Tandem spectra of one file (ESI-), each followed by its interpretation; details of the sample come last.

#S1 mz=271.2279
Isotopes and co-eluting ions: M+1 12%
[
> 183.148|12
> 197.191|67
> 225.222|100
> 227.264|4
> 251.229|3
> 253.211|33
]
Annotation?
Ion formula C16H31O3-; adduct and structure open. Class: Fatty Acyls. Confidence 1.00. Eluted at 92.0 min. Energy setting: 35.
Fragment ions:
- 225.222: C15H29O-
- 197.191: C13H25O-

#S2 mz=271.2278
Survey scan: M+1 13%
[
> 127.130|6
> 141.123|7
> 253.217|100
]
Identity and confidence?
Ion formula C16H31O3-; adduct and structure open. Confidence 0.92. Eluted at 87.3 min. Energy setting: 35.
Fragment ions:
- 253.217: C16H29O2-

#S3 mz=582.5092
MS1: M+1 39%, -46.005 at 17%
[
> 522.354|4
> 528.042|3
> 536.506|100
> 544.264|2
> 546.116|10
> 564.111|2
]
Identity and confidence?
Ion formula C35H68NO5-; adduct and structure open. Confidence 0.95. Eluted at 78.2 min. Energy setting: 35.
Fragment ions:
- 536.506: C34H66NO3-

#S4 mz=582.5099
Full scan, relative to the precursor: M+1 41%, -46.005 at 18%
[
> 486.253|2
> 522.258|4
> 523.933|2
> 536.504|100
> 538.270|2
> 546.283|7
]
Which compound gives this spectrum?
Ion formula C35H68NO5-; adduct and structure open. Class: Sphingolipids. Confidence 0.95. Eluted at 80.5 min. Energy setting: 35.
Fragment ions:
- 536.504: C34H66NO3-

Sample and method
Listed for the study as a whole: food metagenome, blank sample
MS platform: LTQ-FT (Thermo Fisher Scientific)
Sample metadata: organism: food metagenome; food: Cheese (Parmesan)
Study: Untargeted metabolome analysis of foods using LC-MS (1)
